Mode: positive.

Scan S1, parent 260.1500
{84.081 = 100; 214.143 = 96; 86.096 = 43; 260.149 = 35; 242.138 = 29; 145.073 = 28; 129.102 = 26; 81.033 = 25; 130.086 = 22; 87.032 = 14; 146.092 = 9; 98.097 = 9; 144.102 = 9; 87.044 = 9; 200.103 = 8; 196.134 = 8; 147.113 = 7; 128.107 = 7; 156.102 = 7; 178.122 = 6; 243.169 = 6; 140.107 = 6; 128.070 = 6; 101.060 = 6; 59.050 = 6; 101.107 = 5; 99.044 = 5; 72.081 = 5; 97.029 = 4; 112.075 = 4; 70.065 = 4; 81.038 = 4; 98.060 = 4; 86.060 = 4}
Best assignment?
The ion is C12H22NO5+. Class: Carboxylic acids and derivatives. Estimated probability 0.98. Retention 28 s.
Peak assignments: 59.050 C3H7O+ | 70.065 C4H8N+ | 72.081 C4H10N+ | 81.033 C5H5O+ | 84.081 C5H10N+ | 86.096 C5H12N+ | 87.044 C4H7O2+ | 97.029 C5H5O2+ | 98.097 C6H12N+ | 99.044 C5H7O2+ | 101.060 C5H9O2+ | 112.075 C6H10NO+ | 128.070 C6H10NO2+ | 128.107 C7H14NO+ | 130.086 C6H12NO2+ | 140.107 C8H14NO+ | 144.102 C7H14NO2+ | 156.102 C8H14NO2+ | 178.122 C11H16NO+ | 196.134 C11H18NO2+ | 214.143 C11H20NO3+ | 242.138 C12H20NO4+ | 260.149 C12H22NO5+ precursor

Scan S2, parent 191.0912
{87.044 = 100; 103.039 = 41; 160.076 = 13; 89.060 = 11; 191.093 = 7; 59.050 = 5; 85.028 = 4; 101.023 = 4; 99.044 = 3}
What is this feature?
The ion is C8H15O5+. Estimated probability 0.99. Retention 30 s.
Structure candidates for C8H14O5 [M+H]+, most likely first: 2-(1,3-dioxolan-2-ylmethoxymethyl)-1,3-dioxolane, C1COC(COCC2OCCO2)O1, p=0.16 | 2-[2-[2-(2-hydroxyethoxy)ethenoxy]ethenoxy]ethanol, OCCOC=COC=COCCO, p=0.04 | none of these, p=0.80
Peak assignments: 59.050 C3H7O+ | 87.044 C4H7O2+ | 89.060 C4H9O2+ | 103.039 C4H7O3+ | 191.093 C8H15O5+ precursor

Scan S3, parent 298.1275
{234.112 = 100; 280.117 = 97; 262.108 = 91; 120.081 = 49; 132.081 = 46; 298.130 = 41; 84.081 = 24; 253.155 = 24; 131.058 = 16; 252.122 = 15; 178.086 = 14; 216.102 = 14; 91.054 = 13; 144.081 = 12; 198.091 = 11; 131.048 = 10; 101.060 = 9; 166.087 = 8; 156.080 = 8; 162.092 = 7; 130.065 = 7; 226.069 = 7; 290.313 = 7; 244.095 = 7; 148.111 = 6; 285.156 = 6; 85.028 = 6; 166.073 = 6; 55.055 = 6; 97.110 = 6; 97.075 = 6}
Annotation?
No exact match. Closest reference: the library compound, O=CC(NC(Cc1ccccc1)C(=O)O)C(O)C(O)C(O)CO ([M+H]+ 328.1391), shifted by -30.0106 (-CH2O). That gives C14H19NO6 ([M+H]+). Treat the relationship as a lead only. Retention 31 s.
Peak assignments: 85.028 C4H5O2+ | 91.054 C7H7+ | 120.081 C8H10N+ | 130.065 C9H8N+ | 131.048 C9H7O+ | 132.081 C9H10N+ | 144.081 C10H10N+ | 156.080 C11H10N+ | 162.092 C10H12NO+ | 166.087 C9H12NO2+ | 178.086 C10H12NO2+ | 198.091 C13H12NO+ | 216.102 C13H14NO2+ | 234.112 C13H16NO3+ | 252.122 C13H18NO4+ | 262.108 C14H16NO4+ | 280.117 C14H18NO5+ | 298.130 C14H20NO6+ precursor

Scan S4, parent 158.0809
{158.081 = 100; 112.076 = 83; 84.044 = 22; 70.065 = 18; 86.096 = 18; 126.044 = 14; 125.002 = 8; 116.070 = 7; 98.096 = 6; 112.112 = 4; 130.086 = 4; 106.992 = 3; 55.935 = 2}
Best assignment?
The ion is C7H12NO3+. Estimated probability 1.00. Retention 32 s.
Structure candidates, most likely first: 2-(ethylamino)pentanedioic acid, CCNC(CCC(=O)O)C(=O)O as [M+H-H2O]+, p=0.10 | 1-ethyl-5-oxopyrrolidine-2-carboxylic acid, CCN1C(=O)CCC1C(=O)O as [M+H]+, p=0.06 | none of these, p=0.84
Peak assignments: 70.065 C4H8N+ | 84.044 C4H6NO+ | 86.096 C5H12N+ | 112.076 C6H10NO+ | 116.070 C5H10NO2+ | 130.086 C6H12NO2+ | 158.081 C7H12NO3+ precursor

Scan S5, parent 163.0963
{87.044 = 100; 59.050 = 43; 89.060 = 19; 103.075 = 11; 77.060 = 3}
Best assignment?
The ion is C7H15O4+. Estimated probability 1.00. Retention 34 s.
Peak assignments: 59.050 C3H7O+ | 87.044 C4H7O2+ | 89.060 C4H9O2+ | 103.075 C5H11O2+

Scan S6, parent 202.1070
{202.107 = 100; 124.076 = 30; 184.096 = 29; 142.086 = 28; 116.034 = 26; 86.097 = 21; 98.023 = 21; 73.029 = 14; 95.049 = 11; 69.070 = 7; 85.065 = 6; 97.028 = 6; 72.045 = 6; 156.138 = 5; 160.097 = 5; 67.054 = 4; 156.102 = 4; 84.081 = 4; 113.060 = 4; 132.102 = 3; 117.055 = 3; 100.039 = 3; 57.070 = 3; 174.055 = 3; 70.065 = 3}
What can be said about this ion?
The ion is C9H16NO4+. Class: Organooxygen compounds. Estimated probability 1.00. Retention 34 s.
Peak assignments: 57.070 C4H9+ | 67.054 C5H7+ | 69.070 C5H9+ | 70.065 C4H8N+ | 72.045 C3H6NO+ | 73.029 C3H5O2+ | 84.081 C5H10N+ | 85.065 C5H9O+ | 86.097 C5H12N+ | 95.049 C6H7O+ | 97.028 C5H5O2+ | 98.023 C4H4NO2+ | 100.039 C4H6NO2+ | 113.060 C6H9O2+ | 116.034 C4H6NO3+ | 117.055 C5H9O3+ | 124.076 C7H10NO+ | 132.102 C6H14NO2+ | 142.086 C7H12NO2+ | 156.102 C8H14NO2+ | 160.097 C7H14NO3+ | 184.096 C9H14NO3+ | 202.107 C9H16NO4+ precursor

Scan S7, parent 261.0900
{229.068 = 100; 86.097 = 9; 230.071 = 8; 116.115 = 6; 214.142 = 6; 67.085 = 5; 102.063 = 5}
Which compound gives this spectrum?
No confident match or formula. Retention 39 s.

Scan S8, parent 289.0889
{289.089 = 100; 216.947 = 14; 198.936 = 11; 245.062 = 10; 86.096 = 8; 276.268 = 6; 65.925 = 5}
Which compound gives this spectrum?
No annotation. Retention 40 s.

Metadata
Organism: Homo sapiens
Mass spectrometer: Q Exactive
Time: visit 2
Extract: ethanol-water (9:1)
Material: stool
Method: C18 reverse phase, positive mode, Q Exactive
Treatment: baseline (normal sleep)
Data set: ONR Primary - Stool
Tags: metabolomics, GNPS, Humans, Sleep
Accession: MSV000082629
